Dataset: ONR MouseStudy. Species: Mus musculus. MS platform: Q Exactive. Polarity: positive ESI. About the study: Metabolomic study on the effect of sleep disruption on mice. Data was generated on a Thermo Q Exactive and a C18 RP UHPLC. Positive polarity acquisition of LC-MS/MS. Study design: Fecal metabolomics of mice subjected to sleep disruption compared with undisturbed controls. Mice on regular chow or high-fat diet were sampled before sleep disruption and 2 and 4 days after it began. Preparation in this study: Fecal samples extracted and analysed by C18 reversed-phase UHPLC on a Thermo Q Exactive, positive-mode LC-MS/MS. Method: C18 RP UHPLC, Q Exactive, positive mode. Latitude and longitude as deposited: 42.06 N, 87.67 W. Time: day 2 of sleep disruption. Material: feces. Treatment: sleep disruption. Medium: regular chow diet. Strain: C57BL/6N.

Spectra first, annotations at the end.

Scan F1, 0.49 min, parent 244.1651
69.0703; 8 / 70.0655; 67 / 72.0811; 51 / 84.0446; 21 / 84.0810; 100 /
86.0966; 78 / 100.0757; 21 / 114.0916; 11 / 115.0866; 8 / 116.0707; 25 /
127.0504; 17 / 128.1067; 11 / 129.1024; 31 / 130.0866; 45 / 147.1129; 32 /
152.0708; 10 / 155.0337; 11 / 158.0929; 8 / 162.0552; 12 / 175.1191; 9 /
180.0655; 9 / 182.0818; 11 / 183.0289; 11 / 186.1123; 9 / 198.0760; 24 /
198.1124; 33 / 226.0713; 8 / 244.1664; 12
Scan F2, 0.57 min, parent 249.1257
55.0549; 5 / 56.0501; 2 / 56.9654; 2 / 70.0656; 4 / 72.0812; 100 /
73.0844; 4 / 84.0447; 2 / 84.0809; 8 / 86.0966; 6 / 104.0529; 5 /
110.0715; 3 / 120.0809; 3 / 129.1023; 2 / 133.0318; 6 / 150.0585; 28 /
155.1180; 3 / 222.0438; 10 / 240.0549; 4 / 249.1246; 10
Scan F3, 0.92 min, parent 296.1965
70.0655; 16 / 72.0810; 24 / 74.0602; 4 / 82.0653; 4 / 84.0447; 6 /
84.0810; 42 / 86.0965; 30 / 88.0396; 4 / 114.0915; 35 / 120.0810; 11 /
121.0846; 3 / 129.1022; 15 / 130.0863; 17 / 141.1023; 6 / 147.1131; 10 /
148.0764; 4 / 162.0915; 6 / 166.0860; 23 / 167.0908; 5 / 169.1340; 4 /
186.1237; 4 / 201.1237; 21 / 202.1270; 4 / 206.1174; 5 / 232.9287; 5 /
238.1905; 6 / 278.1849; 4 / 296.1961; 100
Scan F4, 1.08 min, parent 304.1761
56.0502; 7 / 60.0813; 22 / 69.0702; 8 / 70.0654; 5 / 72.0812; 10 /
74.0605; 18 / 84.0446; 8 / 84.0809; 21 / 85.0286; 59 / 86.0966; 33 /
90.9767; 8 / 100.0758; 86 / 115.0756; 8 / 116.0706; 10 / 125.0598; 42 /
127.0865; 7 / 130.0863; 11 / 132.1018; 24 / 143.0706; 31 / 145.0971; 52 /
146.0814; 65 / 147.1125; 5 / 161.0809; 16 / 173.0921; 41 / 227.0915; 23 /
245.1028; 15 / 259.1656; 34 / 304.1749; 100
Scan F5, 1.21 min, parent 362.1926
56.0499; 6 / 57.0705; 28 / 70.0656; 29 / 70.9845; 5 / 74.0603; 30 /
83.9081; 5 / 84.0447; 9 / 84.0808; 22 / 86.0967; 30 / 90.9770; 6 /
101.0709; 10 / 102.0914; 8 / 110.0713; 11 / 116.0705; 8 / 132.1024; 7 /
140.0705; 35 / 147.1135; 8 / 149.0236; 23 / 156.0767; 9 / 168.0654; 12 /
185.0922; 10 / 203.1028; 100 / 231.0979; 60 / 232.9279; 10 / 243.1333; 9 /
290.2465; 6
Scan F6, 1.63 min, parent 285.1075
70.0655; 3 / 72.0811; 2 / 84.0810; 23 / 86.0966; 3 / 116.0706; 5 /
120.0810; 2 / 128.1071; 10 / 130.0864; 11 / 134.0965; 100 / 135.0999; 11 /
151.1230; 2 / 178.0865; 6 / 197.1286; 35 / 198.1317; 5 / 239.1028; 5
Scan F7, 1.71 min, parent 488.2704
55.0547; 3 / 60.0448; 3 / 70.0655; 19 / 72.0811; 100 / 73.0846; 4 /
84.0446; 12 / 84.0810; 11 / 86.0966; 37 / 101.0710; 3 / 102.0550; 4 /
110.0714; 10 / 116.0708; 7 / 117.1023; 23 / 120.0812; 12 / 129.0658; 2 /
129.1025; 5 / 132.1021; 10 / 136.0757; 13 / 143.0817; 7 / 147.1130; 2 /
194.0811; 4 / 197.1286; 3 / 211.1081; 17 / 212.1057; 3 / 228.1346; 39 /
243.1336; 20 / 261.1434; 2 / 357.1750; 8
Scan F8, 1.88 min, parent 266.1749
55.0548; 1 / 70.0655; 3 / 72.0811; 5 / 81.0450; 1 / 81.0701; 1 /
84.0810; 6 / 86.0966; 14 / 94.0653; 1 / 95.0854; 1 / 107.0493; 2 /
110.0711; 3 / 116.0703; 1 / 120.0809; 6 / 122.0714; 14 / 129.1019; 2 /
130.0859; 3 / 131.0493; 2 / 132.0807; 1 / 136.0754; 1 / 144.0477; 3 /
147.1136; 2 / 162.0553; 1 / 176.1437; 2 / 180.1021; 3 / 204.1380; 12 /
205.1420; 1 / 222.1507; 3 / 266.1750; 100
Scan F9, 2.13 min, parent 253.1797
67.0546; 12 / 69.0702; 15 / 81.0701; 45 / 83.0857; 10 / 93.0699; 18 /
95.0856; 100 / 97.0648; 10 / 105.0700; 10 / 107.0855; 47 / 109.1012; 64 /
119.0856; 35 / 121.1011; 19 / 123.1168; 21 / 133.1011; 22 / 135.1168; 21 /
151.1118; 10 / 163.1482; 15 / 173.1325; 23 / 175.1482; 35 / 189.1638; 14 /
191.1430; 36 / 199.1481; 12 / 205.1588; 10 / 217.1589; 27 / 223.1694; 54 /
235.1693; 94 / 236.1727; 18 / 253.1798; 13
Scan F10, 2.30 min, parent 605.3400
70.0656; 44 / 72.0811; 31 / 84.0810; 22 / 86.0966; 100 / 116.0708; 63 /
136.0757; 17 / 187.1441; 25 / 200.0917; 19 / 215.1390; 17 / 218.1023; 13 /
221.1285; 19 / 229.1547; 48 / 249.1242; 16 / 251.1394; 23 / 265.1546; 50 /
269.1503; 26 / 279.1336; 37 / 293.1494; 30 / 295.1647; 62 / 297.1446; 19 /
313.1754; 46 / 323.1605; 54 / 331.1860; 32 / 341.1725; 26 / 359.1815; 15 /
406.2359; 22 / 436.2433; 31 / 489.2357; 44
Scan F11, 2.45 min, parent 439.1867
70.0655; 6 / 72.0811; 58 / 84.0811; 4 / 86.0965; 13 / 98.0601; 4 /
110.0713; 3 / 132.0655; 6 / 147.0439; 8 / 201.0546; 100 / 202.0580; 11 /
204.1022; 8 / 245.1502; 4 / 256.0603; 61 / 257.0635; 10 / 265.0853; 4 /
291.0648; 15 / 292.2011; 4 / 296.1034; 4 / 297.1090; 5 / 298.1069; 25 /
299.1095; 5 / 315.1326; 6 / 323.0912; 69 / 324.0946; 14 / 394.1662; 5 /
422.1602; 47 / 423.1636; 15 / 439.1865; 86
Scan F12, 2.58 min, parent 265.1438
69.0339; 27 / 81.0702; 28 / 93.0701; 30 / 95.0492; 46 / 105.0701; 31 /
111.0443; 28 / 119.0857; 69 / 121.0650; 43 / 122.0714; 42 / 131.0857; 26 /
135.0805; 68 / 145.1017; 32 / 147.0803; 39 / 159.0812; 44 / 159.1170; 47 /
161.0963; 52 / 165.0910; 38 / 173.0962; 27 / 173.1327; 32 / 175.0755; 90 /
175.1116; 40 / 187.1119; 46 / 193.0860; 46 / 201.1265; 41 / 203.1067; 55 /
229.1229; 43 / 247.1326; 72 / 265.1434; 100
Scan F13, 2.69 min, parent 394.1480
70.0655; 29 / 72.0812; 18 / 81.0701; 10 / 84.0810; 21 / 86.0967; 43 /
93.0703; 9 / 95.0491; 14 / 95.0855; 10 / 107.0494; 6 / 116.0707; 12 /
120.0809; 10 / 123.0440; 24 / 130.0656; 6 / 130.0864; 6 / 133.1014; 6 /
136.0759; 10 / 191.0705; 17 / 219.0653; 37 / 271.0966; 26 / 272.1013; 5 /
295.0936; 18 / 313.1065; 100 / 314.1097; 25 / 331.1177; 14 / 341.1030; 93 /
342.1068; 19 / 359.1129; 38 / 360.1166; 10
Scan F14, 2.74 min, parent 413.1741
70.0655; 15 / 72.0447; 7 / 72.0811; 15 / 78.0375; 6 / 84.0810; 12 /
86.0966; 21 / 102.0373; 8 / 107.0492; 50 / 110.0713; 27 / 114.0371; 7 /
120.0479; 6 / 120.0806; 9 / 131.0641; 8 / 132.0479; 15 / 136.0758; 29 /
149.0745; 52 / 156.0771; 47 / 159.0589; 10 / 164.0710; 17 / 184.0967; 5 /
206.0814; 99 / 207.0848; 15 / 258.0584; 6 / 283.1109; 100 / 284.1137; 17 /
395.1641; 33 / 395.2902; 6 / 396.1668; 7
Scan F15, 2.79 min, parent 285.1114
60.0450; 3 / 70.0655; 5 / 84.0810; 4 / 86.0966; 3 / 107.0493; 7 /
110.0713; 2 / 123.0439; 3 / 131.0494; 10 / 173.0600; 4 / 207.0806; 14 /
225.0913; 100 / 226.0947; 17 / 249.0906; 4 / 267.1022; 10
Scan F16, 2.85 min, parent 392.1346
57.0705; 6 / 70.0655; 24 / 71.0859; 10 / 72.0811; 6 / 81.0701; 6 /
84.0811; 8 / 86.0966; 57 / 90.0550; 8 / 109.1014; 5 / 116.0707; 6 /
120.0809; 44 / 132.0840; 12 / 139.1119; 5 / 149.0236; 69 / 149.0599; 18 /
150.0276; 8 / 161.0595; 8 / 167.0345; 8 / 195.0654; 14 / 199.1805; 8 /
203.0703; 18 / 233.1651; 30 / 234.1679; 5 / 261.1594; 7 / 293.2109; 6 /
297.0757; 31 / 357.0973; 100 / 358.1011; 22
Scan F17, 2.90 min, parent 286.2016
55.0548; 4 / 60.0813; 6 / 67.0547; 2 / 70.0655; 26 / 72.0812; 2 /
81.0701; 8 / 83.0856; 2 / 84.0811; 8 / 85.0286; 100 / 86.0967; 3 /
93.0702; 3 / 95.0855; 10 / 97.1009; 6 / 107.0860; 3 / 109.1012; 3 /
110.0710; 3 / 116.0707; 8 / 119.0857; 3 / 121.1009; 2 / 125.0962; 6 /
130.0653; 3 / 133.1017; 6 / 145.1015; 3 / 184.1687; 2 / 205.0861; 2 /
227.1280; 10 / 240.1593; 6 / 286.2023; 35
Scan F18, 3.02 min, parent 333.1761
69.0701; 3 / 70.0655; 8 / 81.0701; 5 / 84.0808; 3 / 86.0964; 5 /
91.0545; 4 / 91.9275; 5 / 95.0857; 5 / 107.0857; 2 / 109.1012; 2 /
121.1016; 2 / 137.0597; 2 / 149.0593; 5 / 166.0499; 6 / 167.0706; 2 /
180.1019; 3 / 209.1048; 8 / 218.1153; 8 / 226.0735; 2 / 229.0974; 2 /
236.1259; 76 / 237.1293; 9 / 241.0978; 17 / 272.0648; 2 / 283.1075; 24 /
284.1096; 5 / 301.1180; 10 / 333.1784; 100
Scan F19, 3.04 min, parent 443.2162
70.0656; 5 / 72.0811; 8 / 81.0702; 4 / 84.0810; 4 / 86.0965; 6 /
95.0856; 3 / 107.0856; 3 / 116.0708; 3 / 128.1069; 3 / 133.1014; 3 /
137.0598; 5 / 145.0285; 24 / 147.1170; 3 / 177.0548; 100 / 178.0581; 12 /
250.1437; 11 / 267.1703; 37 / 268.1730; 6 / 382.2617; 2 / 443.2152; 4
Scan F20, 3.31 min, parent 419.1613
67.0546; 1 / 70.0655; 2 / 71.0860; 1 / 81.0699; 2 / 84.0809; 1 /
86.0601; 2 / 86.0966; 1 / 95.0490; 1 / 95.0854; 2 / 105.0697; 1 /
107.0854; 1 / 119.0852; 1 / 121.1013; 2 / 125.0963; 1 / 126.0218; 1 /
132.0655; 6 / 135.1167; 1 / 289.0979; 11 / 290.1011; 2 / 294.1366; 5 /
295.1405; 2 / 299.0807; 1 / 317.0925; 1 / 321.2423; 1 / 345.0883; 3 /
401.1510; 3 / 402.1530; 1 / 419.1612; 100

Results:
F1 (244.1651): Ion C11H22N3O3+, likely [M+H]+ of C11H21N3O3; structure open. Class: Carboxylic acids and derivatives.
Peaks:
- 69.0703 C5H9+
- 70.0655 C4H8N+
- 72.0811 C4H10N+
- 84.0446 C4H6NO+
- 84.0810 C5H10N+
- 86.0966 C5H12N+
- 100.0757 C5H10NO+
- 114.0916 C6H12NO+
- 115.0866 C5H11N2O+
- 116.0707 C5H10NO2+
- 127.0504 C5H7N2O2+
- 128.1067 C7H14NO+
- 129.1024 C6H13N2O+
- 130.0866 C6H12NO2+
- 147.1129 C6H15N2O2+
- 152.0708 C8H10NO2+
- 158.0929 C6H12N3O2+
- 186.1123 C9H16NO3+
- 198.1124 C10H16NO3+
- 244.1664 precursor
F2 (249.1257): C10H20N2O3S, [M+H]+, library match (level 2). SMILES CSCCC(NC(=O)C(N)C(C)C)C(=O)O.
Peaks:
- 55.0549 C4H7+
- 56.0501 C3H6N+
- 70.0656 C4H8N+
- 72.0812 C4H10N+ valine immonium
- 84.0447 C4H6NO+
- 84.0809 C5H10N+
- 86.0966 C5H12N+
- 104.0529 C4H10NS+
- 133.0318 C5H9O2S+ (piece *C(CCSC)C(=O)O)
- 150.0585 C5H12NO2S+ (piece *NC(CCSC)C(=O)O)
- 155.1180 C8H15N2O+
- 249.1246 precursor
F3 (296.1965): Tentative composition C15H26N3O3+. This ion alone may not settle the call.
Peaks:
- 70.0655 C4H8N+
- 72.0810 C4H10N+
- 74.0602 C3H8NO+
- 82.0653 C5H8N+
- 84.0447 C4H6NO+
- 84.0810 C5H10N+
- 86.0965 C5H12N+
- 88.0396 C3H6NO2+
- 114.0915 C6H12NO+
- 120.0810 C8H10N+
- 129.1022 C6H13N2O+
- 130.0863 C6H12NO2+
- 141.1023 C7H13N2O+
- 147.1131 C6H15N2O2+
- 148.0764 C9H10NO+
- 162.0915 C10H12NO+
- 166.0860 C9H12NO2+
- 169.1340 C9H17N2O+
- 186.1237 C8H16N3O2+
- 201.1237 C9H17N2O3+
- 206.1174 C12H16NO2+
- 238.1905 C13H24N3O+
- 278.1849 C15H24N3O2+
- 296.1961 precursor
F4 (304.1761): CAR 7:1;O2, C14H25NO6, [M+H]+; acylcarnitine by its class-specific fragments. Only the carbons, unsaturation and extra oxygens of the chain are known.
Peaks:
- 56.0502 C3H6N+
- 60.0813 C3H10N+
- 69.0702 C5H9+
- 70.0654 C4H8N+
- 72.0812 C4H10N+
- 74.0605 C3H8NO+
- 84.0446 C4H6NO+
- 84.0809 C5H10N+
- 85.0286 C4H5O2+
- 86.0966 C5H12N+
- 100.0758 C5H10NO+
- 115.0756 C6H11O2+
- 116.0706 C5H10NO2+
- 125.0598 C7H9O2+
- 130.0863 C6H12NO2+
- 132.1018 C6H14NO2+
- 143.0706 C7H11O3+
- 146.0814 C6H12NO3+
- 161.0809 C7H13O4+
- 227.0915 C11H15O5+
- 245.1028 C11H17O6+
- 304.1749 precursor
F5 (362.1926): Ion C15H28N3O7+, likely [M+H]+ of C15H27N3O7; structure open.
Peaks:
- 56.0499 C3H6N+
- 57.0705 C4H9+
- 70.0656 C4H8N+
- 74.0603 C3H8NO+
- 84.0447 C4H6NO+
- 84.0808 C5H10N+
- 86.0967 C5H12N+
- 101.0709 C4H9N2O+
- 102.0914 C5H12NO+
- 110.0713 C5H8N3+
- 116.0705 C5H10NO2+
- 132.1024 C6H14NO2+
- 140.0705 C7H10NO2+
- 147.1135 C6H15N2O2+
- 149.0236 C8H5O3+
- 156.0767 C6H10N3O2+
- 168.0654 C8H10NO3+
- 185.0922 C8H13N2O3+
- 203.1028 C8H15N2O4+
- 231.0979 C9H15N2O5+
- 243.1333 C11H19N2O4+
F6 (285.1075): Formula only (level 4): C12H16N2O6, [M+H]+.
Peaks:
- 84.0810 C5H10N+
- 116.0706 C5H10NO2+
- 128.1071 C7H14NO+
- 130.0864 C6H12NO2+
- 134.0965 C9H12N+
- 178.0865 C10H12NO2+
- 197.1286 C10H17N2O2+
- 239.1028 C11H15N2O4+
F7 (488.2704): Ion C21H38N5O8+, likely [M+H]+ of C21H37N5O8; structure open.
Possible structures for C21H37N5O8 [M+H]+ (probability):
- 9% CC(C)CC(NC(=O)C(CCC(=O)O)NC(=O)C(CCC(N)=O)NC(=O)C(N)C(C)C)C(=O)O (in silico)
- 4% CCC(C)C(NC(=O)C(CCC(=O)O)NC(=O)C(CCC(N)=O)NC(=O)C(N)C(C)C)C(=O)O (in silico)
- 87% not listed
Peaks:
- 70.0655 C4H8N+
- 72.0811 C4H10N+
- 84.0446 C4H6NO+
- 84.0810 C5H10N+
- 86.0966 C5H12N+
- 110.0714 C5H8N3+
- 116.0708 C5H10NO2+
- 117.1023 C5H13N2O+
- 120.0812 C8H10N+
- 129.1025 C6H13N2O+
- 132.1021 C6H14NO2+
- 136.0757 C8H10NO+
- 143.0817 C6H11N2O2+
- 211.1081 C10H15N2O3+
- 228.1346 C10H18N3O3+
- 243.1336 C11H19N2O4+
- 357.1750 C15H25N4O6+
F8 (266.1749): Composition C15H24NO3+; not identified further.
Peaks:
- 55.0548 C4H7+
- 70.0655 C4H8N+
- 72.0811 C4H10N+
- 81.0701 C6H9+
- 84.0810 C5H10N+
- 86.0966 C5H12N+
- 94.0653 C6H8N+
- 95.0854 C7H11+
- 107.0493 C7H7O+
- 116.0703 C5H10NO2+
- 120.0809 C8H10N+
- 130.0859 C6H12NO2+
- 131.0493 C9H7O+
- 132.0807 C9H10N+
- 136.0754 C8H10NO+
- 176.1437 C12H18N+
- 180.1021 C10H14NO2+
- 204.1380 C13H18NO+
- 266.1750 precursor
F9 (253.1797): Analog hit: 5-hydroxyculmorin | CC1(C)C(O)CCC2(C)C3C(O)CC2(C)C(O)C31 | [M+H-H2O]+ | delta +15.9949 | +O. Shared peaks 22, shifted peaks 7. Ion formula C15H25O3+. The link is tentative.
Peaks:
- 67.0546 C5H7+
- 69.0702 C5H9+
- 81.0701 C6H9+
- 83.0857 C6H11+
- 93.0699 C7H9+
- 95.0856 C7H11+
- 97.0648 C6H9O+
- 105.0700 C8H9+
- 107.0855 C8H11+
- 109.1012 C8H13+
- 119.0856 C9H11+
- 121.1011 C9H13+
- 123.1168 C9H15+
- 133.1011 C10H13+
- 135.1168 C10H15+
- 151.1118 C10H15O+
- 173.1325 C13H17+
- 175.1482 C13H19+
- 191.1430 C13H19O+
- 217.1589 C15H21O+
- 235.1693 C15H23O2+
- 253.1798 precursor
F10 (605.3400): Ion C27H49N4O11+, likely [M+H]+ of C27H48N4O11; structure open. Class: Carboxylic acids and derivatives.
Peaks:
- 70.0656 C4H8N+
- 72.0811 C4H10N+
- 84.0810 C5H10N+
- 86.0966 C5H12N+
- 116.0708 C5H10NO2+
- 136.0757 C8H10NO+
- 187.1441 C9H19N2O2+
- 200.0917 C9H14NO4+
- 215.1390 C10H19N2O3+
- 218.1023 C9H16NO5+
- 221.1285 C12H17N2O2+
- 229.1547 C11H21N2O3+
- 249.1242 C13H17N2O3+
- 251.1394 C13H19N2O3+
- 265.1546 C14H21N2O3+
- 269.1503 C13H21N2O4+
- 279.1336 C14H19N2O4+
- 293.1494 C15H21N2O4+
- 295.1647 C15H23N2O4+
- 297.1446 C14H21N2O5+
- 313.1754 C15H25N2O5+
- 323.1605 C16H23N2O5+
- 331.1860 C15H27N2O6+
- 341.1725 C16H25N2O6+
- 359.1815 C16H27N2O7+
- 406.2359 C23H34O6+•
F11 (439.1867): Tentative composition C24H27N2O6+.
Peaks:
- 70.0655 C4H8N+
- 72.0811 C4H10N+
- 86.0965 C5H12N+
- 132.0655 C5H10NO3+
- 147.0439 C9H7O2+
- 201.0546 C12H9O3+
- 204.1022 C12H14NO2+
- 256.0603 C14H10NO4+
- 291.0648 C18H11O4+
- 297.1090 C13H17N2O6+
- 298.1069 C17H16NO4+
- 315.1326 C17H19N2O4+
- 323.0912 C19H15O5+
- 394.1662 C23H24NO5+
- 422.1602 C24H24NO6+
- 439.1865 precursor
F12 (265.1438): Level 4: C15H21O4+.
Peaks:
- 69.0339 C4H5O+
- 81.0702 C6H9+
- 93.0701 C7H9+
- 95.0492 C6H7O+
- 105.0701 C8H9+
- 111.0443 C6H7O2+
- 119.0857 C9H11+
- 121.0650 C8H9O+
- 131.0857 C10H11+
- 135.0805 C9H11O+
- 145.1017 C11H13+
- 147.0803 C10H11O+
- 159.0812 C11H11O+
- 159.1170 C12H15+
- 161.0963 C11H13O+
- 165.0910 C10H13O2+
- 173.0962 C12H13O+
- 173.1327 C13H17+
- 175.0755 C11H11O2+
- 175.1116 C12H15O+
- 187.1119 C13H15O+
- 193.0860 C11H13O3+
- 201.1265 C14H17O+
- 203.1067 C13H15O2+
- 229.1229 C15H17O2+
- 247.1326 C15H19O3+
- 265.1434 precursor
F13 (394.1480): Composition C19H24NO8+; not identified further.
Peaks:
- 81.0701 C6H9+
- 93.0703 C7H9+
- 95.0491 C6H7O+
- 95.0855 C7H11+
- 107.0494 C7H7O+
- 123.0440 C7H7O2+
- 133.1014 C10H13+
- 191.0705 C11H11O3+
- 219.0653 C12H11O4+
- 271.0966 C16H15O4+
- 313.1065 C18H17O5+
- 331.1177 C18H19O6+
- 341.1030 C19H17O6+
- 359.1129 C19H19O7+
F14 (413.1741): Ion C19H29N2O6S+, likely [M+H]+ of C19H28N2O6S; structure open.
Possible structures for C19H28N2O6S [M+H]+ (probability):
- 17% CC(C)(CO)C(O)C(=O)NCCC(=O)NCCSC(=O)Cc1ccc(O)cc1 (in silico)
- 83% not listed
Peaks:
- 70.0655 C4H8N+
- 72.0447 C3H6NO+
- 72.0811 C4H10N+
- 78.0375 C2H8NS+
- 84.0810 C5H10N+
- 86.0966 C5H12N+
- 102.0373 C4H8NS+
- 107.0492 C7H7O+
- 114.0371 C5H8NS+
- 120.0479 C4H10NOS+
- 120.0806 C8H10N+
- 131.0641 C5H11N2S+
- 132.0479 C5H10NOS+
- 136.0758 C8H10NO+
- 149.0745 C5H13N2OS+
- 159.0589 C6H11N2OS+
- 164.0710 C9H10NO2+
- 184.0967 C9H14NO3+
- 206.0814 C11H12NO3+
- 283.1109 C13H19N2O3S+
- 395.1641 C19H27N2O5S+
F15 (285.1114): Ion C17H17O4+, likely [M+H]+ of C17H16O4; structure open.
Peaks:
- 107.0493 C7H7O+
- 131.0494 C9H7O+
- 173.0600 C11H9O2+
- 207.0806 C15H11O+
- 225.0913 C15H13O2+
- 267.1022 C17H15O3+
F16 (392.1346): Composition C19H22NO8+; not identified further.
Peaks:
- 57.0705 C4H9+
- 71.0859 C5H11+
- 81.0701 C6H9+
- 109.1014 C8H13+
- 139.1119 C9H15O+
- 149.0236 C8H5O3+
- 149.0599 C9H9O2+
- 161.0595 C10H9O2+
- 167.0345 C8H7O4+
- 195.0654 C10H11O4+
- 203.0703 C12H11O3+
- 297.0757 C17H13O5+
- 357.0973 C19H17O7+
F17 (286.2016): Fragments are those of a acylcarnitine. Mass fits CAR 8:1, C15H27NO4, as [M+H]+. The chain is known only by its carbons and double bonds.
Peaks:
- 60.0813 C3H10N+
- 70.0655 C4H8N+
- 81.0701 C6H9+
- 84.0811 C5H10N+
- 85.0286 C4H5O2+
- 95.0855 C7H11+
- 97.1009 C7H13+
- 116.0707 C5H10NO2+
- 125.0962 C8H13O+
- 133.1017 C10H13+
- 227.1280 C12H19O4+
- 240.1593 C13H22NO3+
- 286.2023 precursor
F18 (333.1761): Ion C16H26N2NaO4+, likely [M+Na]+ of C16H26N2O4; structure open.
Peaks:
- 70.0655 C4H8N+
- 81.0701 C6H9+
- 86.0964 C5H12N+
- 91.0545 C7H7+
- 95.0857 C7H11+
- 149.0593 C9H9O2+
- 166.0499 C8H8NO3+
- 209.1048 C11H15NO3+•
- 218.1153 C11H17NNaO2+
- 236.1259 C11H19NNaO3+
- 333.1784 precursor
F19 (443.2162): Composition C24H31N2O6+; not identified further.
Peaks:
- 70.0656 C4H8N+
- 72.0811 C4H10N+
- 81.0702 C6H9+
- 86.0965 C5H12N+
- 137.0598 C8H9O2+
- 145.0285 C9H5O2+
- 177.0548 C10H9O3+
- 250.1437 C14H20NO3+
- 267.1703 C14H23N2O3+
- 443.2152 precursor
F20 (419.1613): Ion C19H28N2NaO5S+, likely [M+Na]+ of C19H28N2O5S; structure open. This ion alone may not settle the call.
Peaks:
- 67.0546 C5H7+
- 70.0655 C4H8N+
- 71.0860 C5H11+
- 81.0699 C6H9+
- 84.0809 C5H10N+
- 86.0601 C4H8NO+
- 86.0966 C5H12N+
- 95.0490 C6H7O+
- 95.0854 C7H11+
- 105.0697 C8H9+
- 107.0854 C8H11+
- 119.0852 C9H11+
- 121.1013 C9H13+
- 125.0963 C8H13O+
- 126.0218 C2H8NO3S+
- 132.0655 C5H10NO3+
- 135.1167 C10H15+
- 289.0979 C13H18N2NaO2S+
- 294.1366 C12H24NO5S+
- 317.0925 C14H18N2NaO3S+
- 345.0883 C15H18N2NaO4S+
- 401.1510 C19H26N2NaO4S+
- 419.1612 precursor
